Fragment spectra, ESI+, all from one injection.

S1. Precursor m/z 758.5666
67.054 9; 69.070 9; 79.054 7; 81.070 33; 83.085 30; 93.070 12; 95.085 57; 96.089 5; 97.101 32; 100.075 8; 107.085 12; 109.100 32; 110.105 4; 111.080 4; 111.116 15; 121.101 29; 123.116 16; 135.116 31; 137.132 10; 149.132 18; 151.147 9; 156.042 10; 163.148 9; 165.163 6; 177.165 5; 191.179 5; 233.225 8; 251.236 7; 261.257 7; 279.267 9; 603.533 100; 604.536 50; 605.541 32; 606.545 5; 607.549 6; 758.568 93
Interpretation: Ion formula C42H81NO8P+; adduct and structure open. Class: Glycerophospholipids. Retention time: 1080 s.
Peak assignments: 67.054 = C5H7+ | 69.070 = C5H9+ | 79.054 = C6H7+ | 81.070 = C6H9+ | 83.085 = C6H11+ | 93.070 = C7H9+ | 95.085 = C7H11+ | 97.101 = C7H13+ | 100.075 = C5H10NO+ | 107.085 = C8H11+ | 109.100 = C8H13+ | 111.080 = C7H11O+ | 111.116 = C8H15+ | 121.101 = C9H13+ | 123.116 = C9H15+ | 135.116 = C10H15+ | 137.132 = C10H17+ | 149.132 = C11H17+ | 151.147 = C11H19+ | 156.042 = C3H11NO4P+ | 163.148 = C12H19+ | 165.163 = C12H21+ | 177.165 = C13H21+ | 191.179 = C14H23+ | 233.225 = C17H29+ | 251.236 = C17H31O+ | 261.257 = C19H33+ | 279.267 = C19H35O+ | 603.533 = C39H71O4+ loss of C3H10NO4P | 758.568 = C42H81NO8P+ (precursor)

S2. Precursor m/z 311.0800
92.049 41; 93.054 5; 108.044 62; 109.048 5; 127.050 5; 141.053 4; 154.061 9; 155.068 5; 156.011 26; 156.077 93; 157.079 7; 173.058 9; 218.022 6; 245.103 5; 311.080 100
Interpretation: [M+H]+ of Sulfadimethoxine (C12H14N4O4S); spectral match. COc1cc(NS(=O)(=O)c2ccc(N)cc2)nc(OC)n1 Alternative with the same formula: Sulfadoxine (COc1ncnc(NS(=O)(=O)c2ccc(N)cc2)c1OC). (Benzenoids > Benzene and substituted derivatives). Retention time: 367 s.
Peak assignments: 92.049 = C6H6N+ | 108.044 = C6H6NO+ | 127.050 = C5H7N2O2+ loss of C7H8N2O2S | 154.061 = C6H8N3O2+ loss of C6H7NO2S | 156.011 = C6H6NO2S+ loss of C6H9N3O2 | 156.077 = C6H10N3O2+ loss of C6H5NO2S | 218.022 = C6H8N3O4S+ loss of C6H7N | 245.103 = C12H13N4O2+ loss of H2O2S | 311.080 = C12H15N4O4S+ (precursor)

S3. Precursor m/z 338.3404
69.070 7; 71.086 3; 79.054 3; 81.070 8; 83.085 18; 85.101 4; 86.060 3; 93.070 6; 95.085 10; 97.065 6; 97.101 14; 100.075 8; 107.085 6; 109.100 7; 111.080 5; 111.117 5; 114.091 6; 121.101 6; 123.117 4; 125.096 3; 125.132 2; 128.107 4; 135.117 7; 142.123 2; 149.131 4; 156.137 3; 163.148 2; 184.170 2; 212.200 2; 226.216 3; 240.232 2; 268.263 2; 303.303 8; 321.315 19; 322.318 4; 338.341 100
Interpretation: Ion formula C22H44NO+; adduct and structure open. Class: Fatty Acyls. Possibly formed in the source. Retention time: 1068 s.
Peak assignments: 69.070 = C5H9+ | 71.086 = C5H11+ | 79.054 = C6H7+ | 81.070 = C6H9+ | 83.085 = C6H11+ | 85.101 = C6H13+ | 86.060 = C4H8NO+ | 93.070 = C7H9+ | 95.085 = C7H11+ | 97.065 = C6H9O+ | 97.101 = C7H13+ | 100.075 = C5H10NO+ | 107.085 = C8H11+ | 109.100 = C8H13+ | 111.080 = C7H11O+ | 111.117 = C8H15+ | 114.091 = C6H12NO+ | 121.101 = C9H13+ | 123.117 = C9H15+ | 125.096 = C8H13O+ | 125.132 = C9H17+ | 128.107 = C7H14NO+ | 135.117 = C10H15+ | 142.123 = C8H16NO+ loss of C14H28 | 149.131 = C11H17+ loss of C11H27NO | 156.137 = C9H18NO+ loss of C13H26 | 163.148 = C12H19+ loss of C10H25NO | 184.170 = C11H22NO+ loss of C11H22 | 212.200 = C13H26NO+ loss of C9H18 | 226.216 = C14H28NO+ loss of C8H16 | 240.232 = C15H30NO+ loss of C7H14 | 268.263 = C17H34NO+ loss of C5H10 | 303.303 = C22H39+ loss of H2O + NH3 | 321.315 = C22H41O+ loss of NH3 | 338.341 = C22H44NO+ (precursor)

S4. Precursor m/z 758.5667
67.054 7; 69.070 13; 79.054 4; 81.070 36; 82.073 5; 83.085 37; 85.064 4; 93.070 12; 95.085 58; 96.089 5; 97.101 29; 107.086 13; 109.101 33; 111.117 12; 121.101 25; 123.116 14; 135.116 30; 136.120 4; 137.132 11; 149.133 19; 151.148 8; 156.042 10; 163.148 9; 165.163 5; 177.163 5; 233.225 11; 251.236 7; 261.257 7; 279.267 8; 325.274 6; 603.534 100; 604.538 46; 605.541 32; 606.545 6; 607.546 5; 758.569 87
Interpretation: Tentative composition C42H81NO8P+. Retention time: 1091 s.
Peak assignments: 67.054 = C5H7+ | 69.070 = C5H9+ | 79.054 = C6H7+ | 81.070 = C6H9+ | 83.085 = C6H11+ | 85.064 = C5H9O+ | 93.070 = C7H9+ | 95.085 = C7H11+ | 97.101 = C7H13+ | 107.086 = C8H11+ | 109.101 = C8H13+ | 111.117 = C8H15+ | 121.101 = C9H13+ | 123.116 = C9H15+ | 135.116 = C10H15+ | 137.132 = C10H17+ | 149.133 = C11H17+ | 151.148 = C11H19+ | 156.042 = C3H11NO4P+ | 163.148 = C12H19+ | 165.163 = C12H21+ | 177.163 = C13H21+ | 233.225 = C17H29+ | 251.236 = C17H31O+ | 261.257 = C19H33+ | 279.267 = C19H35O+ | 325.274 = C20H37O3+ | 603.534 = C39H71O4+ loss of C3H10NO4P | 758.569 = C42H81NO8P+ (precursor)

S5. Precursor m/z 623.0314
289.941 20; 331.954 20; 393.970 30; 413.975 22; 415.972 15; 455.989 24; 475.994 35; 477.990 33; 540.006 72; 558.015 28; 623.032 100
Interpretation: Unknown. Retention time: 604 s.

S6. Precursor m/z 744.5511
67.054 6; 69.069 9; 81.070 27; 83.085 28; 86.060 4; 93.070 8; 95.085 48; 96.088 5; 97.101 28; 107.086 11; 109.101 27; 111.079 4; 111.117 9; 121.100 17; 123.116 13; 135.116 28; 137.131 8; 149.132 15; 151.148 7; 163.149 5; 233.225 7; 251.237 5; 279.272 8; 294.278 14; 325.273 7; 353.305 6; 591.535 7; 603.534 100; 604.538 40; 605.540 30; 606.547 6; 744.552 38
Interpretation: Fragments are those of a phosphatidylethanolamine. Mass fits PE 36:2, C41H78NO8P, as [M+H]+. Retention time: 896 s.
Peak assignments: 67.054 = C5H7+ | 69.069 = C5H9+ | 81.070 = C6H9+ | 83.085 = C6H11+ | 86.060 = C4H8NO+ | 93.070 = C7H9+ | 95.085 = C7H11+ | 97.101 = C7H13+ | 107.086 = C8H11+ | 109.101 = C8H13+ | 111.079 = C7H11O+ | 111.117 = C8H15+ | 121.100 = C9H13+ | 123.116 = C9H15+ | 135.116 = C10H15+ | 137.131 = C10H17+ | 149.132 = C11H17+ | 151.148 = C11H19+ | 163.149 = C12H19+ | 233.225 = C17H29+ | 251.237 = C17H31O+ | 294.278 = C19H36NO+ | 325.273 = C20H37O3+ | 353.305 = C22H41O3+ | 591.535 = C38H71O4+ loss of C3H8NO4P | 603.534 = C39H71O4+ loss of C2H8NO4P | 606.547 = C38H72NO4+ loss of C3H7O4P | 744.552 = C41H79NO8P+ (precursor)

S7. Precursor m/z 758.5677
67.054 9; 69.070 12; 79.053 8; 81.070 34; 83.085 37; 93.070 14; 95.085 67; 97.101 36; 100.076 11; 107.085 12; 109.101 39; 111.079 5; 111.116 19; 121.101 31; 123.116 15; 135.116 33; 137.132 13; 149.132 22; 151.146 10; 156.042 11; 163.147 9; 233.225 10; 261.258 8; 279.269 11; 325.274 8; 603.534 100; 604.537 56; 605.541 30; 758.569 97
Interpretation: Tentative composition C42H81NO8P+. Retention time: 1077 s.
Peak assignments: 67.054 = C5H7+ | 69.070 = C5H9+ | 79.053 = C6H7+ | 81.070 = C6H9+ | 83.085 = C6H11+ | 93.070 = C7H9+ | 95.085 = C7H11+ | 97.101 = C7H13+ | 100.076 = C5H10NO+ | 107.085 = C8H11+ | 109.101 = C8H13+ | 111.079 = C7H11O+ | 111.116 = C8H15+ | 121.101 = C9H13+ | 123.116 = C9H15+ | 135.116 = C10H15+ | 137.132 = C10H17+ | 149.132 = C11H17+ | 156.042 = C3H11NO4P+ | 163.147 = C12H19+ | 233.225 = C17H29+ | 261.258 = C19H33+ | 279.269 = C19H35O+ | 325.274 = C20H37O3+ | 603.534 = C39H71O4+ loss of C3H10NO4P | 604.537 = C35H75NO4P+ loss of C7H6O4 | 758.569 = C42H81NO8P+ (precursor)

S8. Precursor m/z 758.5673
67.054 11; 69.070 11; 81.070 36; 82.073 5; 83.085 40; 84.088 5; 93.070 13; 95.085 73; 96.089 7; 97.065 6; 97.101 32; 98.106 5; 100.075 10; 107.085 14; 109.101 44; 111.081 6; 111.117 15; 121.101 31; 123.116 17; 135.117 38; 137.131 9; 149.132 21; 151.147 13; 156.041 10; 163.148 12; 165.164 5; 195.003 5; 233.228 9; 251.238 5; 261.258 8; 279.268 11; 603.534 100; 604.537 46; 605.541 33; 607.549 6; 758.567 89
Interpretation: Tentative composition C42H81NO8P+. Retention time: 1079 s.
Peak assignments: 67.054 = C5H7+ | 69.070 = C5H9+ | 81.070 = C6H9+ | 83.085 = C6H11+ | 93.070 = C7H9+ | 95.085 = C7H11+ | 97.065 = C6H9O+ | 97.101 = C7H13+ | 100.075 = C5H10NO+ | 107.085 = C8H11+ | 109.101 = C8H13+ | 111.081 = C7H11O+ | 111.117 = C8H15+ | 121.101 = C9H13+ | 123.116 = C9H15+ | 135.117 = C10H15+ | 137.131 = C10H17+ | 149.132 = C11H17+ | 151.147 = C11H19+ | 156.041 = C3H11NO4P+ | 163.148 = C12H19+ | 165.164 = C12H21+ | 233.228 = C17H29+ | 251.238 = C17H31O+ | 261.258 = C19H33+ | 279.268 = C19H35O+ | 603.534 = C39H71O4+ loss of C3H10NO4P | 758.567 = C42H81NO8P+ (precursor)

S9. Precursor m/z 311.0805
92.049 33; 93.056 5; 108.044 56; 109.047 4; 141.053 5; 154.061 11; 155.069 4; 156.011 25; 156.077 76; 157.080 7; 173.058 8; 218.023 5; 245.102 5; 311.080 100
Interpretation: Neutral formula C12H14N4O4S ([M+H]+); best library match Sulfadimethoxine, SMILES COc1cc(NS(=O)(=O)c2ccc(N)cc2)nc(OC)n1. Ambiguous: Sulfadoxine (COc1ncnc(NS(=O)(=O)c2ccc(N)cc2)c1OC) fits too. (Benzene and substituted derivatives). Retention time: 352 s.
Peak assignments: 92.049 = C6H6N+ | 93.056 = C3H9O3+ | 108.044 = C6H6NO+ | 154.061 = C6H8N3O2+ loss of C6H7NO2S | 156.011 = C6H6NO2S+ loss of C6H9N3O2 | 156.077 = C6H10N3O2+ loss of C6H5NO2S | 218.023 = C6H8N3O4S+ loss of C6H7N | 245.102 = C12H13N4O2+ loss of H2O2S | 311.080 = C12H15N4O4S+ (precursor)

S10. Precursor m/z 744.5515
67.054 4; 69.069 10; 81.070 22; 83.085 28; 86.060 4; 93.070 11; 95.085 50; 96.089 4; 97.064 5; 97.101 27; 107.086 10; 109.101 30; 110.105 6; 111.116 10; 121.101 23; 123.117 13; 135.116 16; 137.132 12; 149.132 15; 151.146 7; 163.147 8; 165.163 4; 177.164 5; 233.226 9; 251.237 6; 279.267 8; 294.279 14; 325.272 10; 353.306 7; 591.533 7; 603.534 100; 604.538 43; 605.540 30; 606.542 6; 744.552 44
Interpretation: Lipid: PE 36:2 (C41H78NO8P, [M+H]+). Retention time: 895 s.
Peak assignments: 67.054 = C5H7+ | 69.069 = C5H9+ | 81.070 = C6H9+ | 83.085 = C6H11+ | 86.060 = C4H8NO+ | 93.070 = C7H9+ | 95.085 = C7H11+ | 97.064 = C6H9O+ | 97.101 = C7H13+ | 107.086 = C8H11+ | 109.101 = C8H13+ | 111.116 = C8H15+ | 121.101 = C9H13+ | 123.117 = C9H15+ | 135.116 = C10H15+ | 137.132 = C10H17+ | 149.132 = C11H17+ | 163.147 = C12H19+ | 165.163 = C12H21+ | 177.164 = C13H21+ | 233.226 = C17H29+ | 251.237 = C17H31O+ | 279.267 = C19H35O+ | 294.279 = C19H36NO+ | 325.272 = C20H37O3+ | 353.306 = C22H41O3+ | 591.533 = C38H71O4+ loss of C3H8NO4P | 603.534 = C39H71O4+ loss of C2H8NO4P | 744.552 = C41H79NO8P+ (precursor)

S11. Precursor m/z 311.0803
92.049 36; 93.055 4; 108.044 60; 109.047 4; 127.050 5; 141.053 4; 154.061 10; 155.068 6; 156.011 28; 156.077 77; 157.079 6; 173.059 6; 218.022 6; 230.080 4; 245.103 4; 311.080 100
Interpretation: Level 2: Sulfadimethoxine | C12H14N4O4S | [M+H]+ | COc1cc(NS(=O)(=O)c2ccc(N)cc2)nc(OC)n1 The spectrum does not separate it from Sulfadoxine (COc1ncnc(NS(=O)(=O)c2ccc(N)cc2)c1OC). Compound class: Benzene and substituted derivatives. Retention time: 366 s.
Peak assignments: 92.049 = C6H6N+ | 108.044 = C6H6NO+ | 127.050 = C5H7N2O2+ loss of C7H8N2O2S | 154.061 = C6H8N3O2+ loss of C6H7NO2S | 156.011 = C6H6NO2S+ loss of C6H9N3O2 | 156.077 = C6H10N3O2+ loss of C6H5NO2S | 218.022 = C6H8N3O4S+ loss of C6H7N | 245.103 = C12H13N4O2+ loss of H2O2S | 311.080 = C12H15N4O4S+ (precursor)

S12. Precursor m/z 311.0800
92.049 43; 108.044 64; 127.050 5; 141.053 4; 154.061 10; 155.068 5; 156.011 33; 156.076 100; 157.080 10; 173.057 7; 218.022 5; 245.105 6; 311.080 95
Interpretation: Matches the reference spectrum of Sulfadimethoxine. Formula C12H14N4O4S, ion [M+H]+, structure COc1cc(NS(=O)(=O)c2ccc(N)cc2)nc(OC)n1. Could also be Sulfadoxine (COc1ncnc(NS(=O)(=O)c2ccc(N)cc2)c1OC). (Benzene and substituted derivatives). Retention time: 351 s.
Peak assignments: 92.049 = C6H6N+ | 108.044 = C6H6NO+ | 127.050 = C5H7N2O2+ loss of C7H8N2O2S | 154.061 = C6H8N3O2+ loss of C6H7NO2S | 156.011 = C6H6NO2S+ loss of C6H9N3O2 | 156.076 = C6H10N3O2+ loss of C6H5NO2S | 218.022 = C6H8N3O4S+ loss of C6H7N | 245.105 = C12H13N4O2+ loss of H2O2S | 311.080 = C12H15N4O4S+ (precursor)

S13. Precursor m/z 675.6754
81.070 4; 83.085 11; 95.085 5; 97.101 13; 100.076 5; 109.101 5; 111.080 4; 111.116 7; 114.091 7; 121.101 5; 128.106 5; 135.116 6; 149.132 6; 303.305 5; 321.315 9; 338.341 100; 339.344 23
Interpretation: Ion formula C44H87N2O2+; adduct and structure open. Class: Fatty Acyls. Retention time: 1072 s.
Peak assignments: 81.070 = C6H9+ | 83.085 = C6H11+ | 95.085 = C7H11+ | 97.101 = C7H13+ | 100.076 = C5H10NO+ | 109.101 = C8H13+ | 111.080 = C7H11O+ | 111.116 = C8H15+ | 114.091 = C6H12NO+ | 121.101 = C9H13+ | 128.106 = C7H14NO+ | 135.116 = C10H15+ | 149.132 = C11H17+ | 303.305 = C22H39+ | 321.315 = C22H41O+ | 338.341 = C22H44NO+

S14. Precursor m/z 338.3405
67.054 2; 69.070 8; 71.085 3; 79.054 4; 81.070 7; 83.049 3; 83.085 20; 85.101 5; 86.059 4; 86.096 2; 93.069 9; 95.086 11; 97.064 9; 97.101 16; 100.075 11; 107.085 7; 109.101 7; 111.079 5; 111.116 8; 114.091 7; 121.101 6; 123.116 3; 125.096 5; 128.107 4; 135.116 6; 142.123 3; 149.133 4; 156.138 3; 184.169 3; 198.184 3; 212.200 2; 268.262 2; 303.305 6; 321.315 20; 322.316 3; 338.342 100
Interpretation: Likely formula C22H43NO ([M+H]+, ion C22H44NO+). Class: Fatty Acyls. Retention time: 1083 s.
Peak assignments: 67.054 = C5H7+ | 69.070 = C5H9+ | 71.085 = C5H11+ | 79.054 = C6H7+ | 81.070 = C6H9+ | 83.049 = C5H7O+ | 83.085 = C6H11+ | 85.101 = C6H13+ | 86.059 = C4H8NO+ | 86.096 = C5H12N+ | 93.069 = C7H9+ | 95.086 = C7H11+ | 97.064 = C6H9O+ | 97.101 = C7H13+ | 100.075 = C5H10NO+ | 107.085 = C8H11+ | 109.101 = C8H13+ | 111.079 = C7H11O+ | 111.116 = C8H15+ | 114.091 = C6H12NO+ | 121.101 = C9H13+ | 123.116 = C9H15+ | 125.096 = C8H13O+ | 128.107 = C7H14NO+ | 135.116 = C10H15+ | 142.123 = C8H16NO+ loss of C14H28 | 149.133 = C11H17+ loss of C11H27NO | 156.138 = C9H18NO+ loss of C13H26 | 184.169 = C11H22NO+ loss of C11H22 | 198.184 = C12H24NO+ loss of C10H20 | 212.200 = C13H26NO+ loss of C9H18 | 268.262 = C17H34NO+ loss of C5H10 | 303.305 = C22H39+ loss of H2O + NH3 | 321.315 = C22H41O+ loss of NH3 | 338.342 = C22H44NO+ (precursor)

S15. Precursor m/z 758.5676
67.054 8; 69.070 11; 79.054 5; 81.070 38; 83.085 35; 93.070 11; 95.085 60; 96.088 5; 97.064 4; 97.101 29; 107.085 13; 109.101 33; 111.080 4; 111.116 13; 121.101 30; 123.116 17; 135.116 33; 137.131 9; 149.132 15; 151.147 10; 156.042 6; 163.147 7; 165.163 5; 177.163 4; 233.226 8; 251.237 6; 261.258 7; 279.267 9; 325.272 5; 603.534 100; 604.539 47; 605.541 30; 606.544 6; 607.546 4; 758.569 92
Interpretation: Tentative composition C42H81NO8P+. Retention time: 1093 s.
Peak assignments: 67.054 = C5H7+ | 69.070 = C5H9+ | 79.054 = C6H7+ | 81.070 = C6H9+ | 83.085 = C6H11+ | 93.070 = C7H9+ | 95.085 = C7H11+ | 97.064 = C6H9O+ | 97.101 = C7H13+ | 107.085 = C8H11+ | 109.101 = C8H13+ | 111.080 = C7H11O+ | 111.116 = C8H15+ | 121.101 = C9H13+ | 123.116 = C9H15+ | 135.116 = C10H15+ | 137.131 = C10H17+ | 149.132 = C11H17+ | 151.147 = C11H19+ | 156.042 = C3H11NO4P+ | 163.147 = C12H19+ | 165.163 = C12H21+ | 177.163 = C13H21+ | 233.226 = C17H29+ | 251.237 = C17H31O+ | 261.258 = C19H33+ | 279.267 = C19H35O+ | 325.272 = C20H37O3+ | 603.534 = C39H71O4+ loss of C3H10NO4P | 758.569 = C42H81NO8P+ (precursor)

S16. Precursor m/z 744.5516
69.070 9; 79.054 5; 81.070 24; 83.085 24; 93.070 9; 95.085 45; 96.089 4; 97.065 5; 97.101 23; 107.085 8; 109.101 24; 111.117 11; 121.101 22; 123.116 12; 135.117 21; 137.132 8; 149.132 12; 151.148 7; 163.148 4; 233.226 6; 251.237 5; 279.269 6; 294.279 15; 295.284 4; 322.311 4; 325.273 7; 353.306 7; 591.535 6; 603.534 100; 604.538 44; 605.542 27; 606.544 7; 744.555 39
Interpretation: [M+H]+ of PE 36:2, C41H78NO8P (rule-based lipid annotation). Retention time: 1016 s.
Peak assignments: 69.070 = C5H9+ | 79.054 = C6H7+ | 81.070 = C6H9+ | 83.085 = C6H11+ | 93.070 = C7H9+ | 95.085 = C7H11+ | 97.065 = C6H9O+ | 97.101 = C7H13+ | 107.085 = C8H11+ | 109.101 = C8H13+ | 111.117 = C8H15+ | 121.101 = C9H13+ | 123.116 = C9H15+ | 135.117 = C10H15+ | 137.132 = C10H17+ | 149.132 = C11H17+ | 151.148 = C11H19+ | 163.148 = C12H19+ | 233.226 = C17H29+ | 251.237 = C17H31O+ | 279.269 = C19H35O+ | 294.279 = C19H36NO+ | 322.311 = C21H40NO+ | 325.273 = C20H37O3+ | 353.306 = C22H41O3+ | 591.535 = C38H71O4+ loss of C3H8NO4P | 603.534 = C39H71O4+ loss of C2H8NO4P | 744.555 = C41H79NO8P+ (precursor)

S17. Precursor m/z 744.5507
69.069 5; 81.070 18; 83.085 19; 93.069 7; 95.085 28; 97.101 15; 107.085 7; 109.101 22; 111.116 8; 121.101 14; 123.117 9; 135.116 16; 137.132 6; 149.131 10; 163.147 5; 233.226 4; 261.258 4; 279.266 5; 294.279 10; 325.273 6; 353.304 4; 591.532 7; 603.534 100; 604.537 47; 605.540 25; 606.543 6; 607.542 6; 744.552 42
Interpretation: Level 3: PE 36:2 | C41H78NO8P | [M+H]+. Retention time: 940 s.
Peak assignments: 69.069 = C5H9+ | 81.070 = C6H9+ | 83.085 = C6H11+ | 93.069 = C7H9+ | 95.085 = C7H11+ | 97.101 = C7H13+ | 107.085 = C8H11+ | 109.101 = C8H13+ | 111.116 = C8H15+ | 121.101 = C9H13+ | 123.117 = C9H15+ | 135.116 = C10H15+ | 137.132 = C10H17+ | 149.131 = C11H17+ | 163.147 = C12H19+ | 233.226 = C17H29+ | 261.258 = C19H33+ | 279.266 = C19H35O+ | 294.279 = C19H36NO+ | 325.273 = C20H37O3+ | 353.304 = C22H41O3+ | 591.532 = C38H71O4+ loss of C3H8NO4P | 603.534 = C39H71O4+ loss of C2H8NO4P | 744.552 = C41H79NO8P+ (precursor)

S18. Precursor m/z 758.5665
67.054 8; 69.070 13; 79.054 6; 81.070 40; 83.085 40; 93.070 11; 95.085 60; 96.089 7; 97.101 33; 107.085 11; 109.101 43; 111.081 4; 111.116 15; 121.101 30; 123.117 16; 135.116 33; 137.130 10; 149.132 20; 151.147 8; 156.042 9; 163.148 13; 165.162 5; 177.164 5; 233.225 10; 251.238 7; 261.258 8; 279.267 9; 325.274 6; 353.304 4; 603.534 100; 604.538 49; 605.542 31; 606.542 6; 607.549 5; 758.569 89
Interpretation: Tentative composition C42H81NO8P+. Retention time: 1094 s.
Peak assignments: 67.054 = C5H7+ | 69.070 = C5H9+ | 79.054 = C6H7+ | 81.070 = C6H9+ | 83.085 = C6H11+ | 93.070 = C7H9+ | 95.085 = C7H11+ | 97.101 = C7H13+ | 107.085 = C8H11+ | 109.101 = C8H13+ | 111.081 = C7H11O+ | 111.116 = C8H15+ | 121.101 = C9H13+ | 123.117 = C9H15+ | 135.116 = C10H15+ | 149.132 = C11H17+ | 151.147 = C11H19+ | 156.042 = C3H11NO4P+ | 163.148 = C12H19+ | 165.162 = C12H21+ | 177.164 = C13H21+ | 233.225 = C17H29+ | 251.238 = C17H31O+ | 261.258 = C19H33+ | 279.267 = C19H35O+ | 325.274 = C20H37O3+ | 353.304 = C22H41O3+ | 603.534 = C39H71O4+ loss of C3H10NO4P | 758.569 = C42H81NO8P+ (precursor)

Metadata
MS platform: impact II
Method: positive mode, impact II
Run type: blank
Title: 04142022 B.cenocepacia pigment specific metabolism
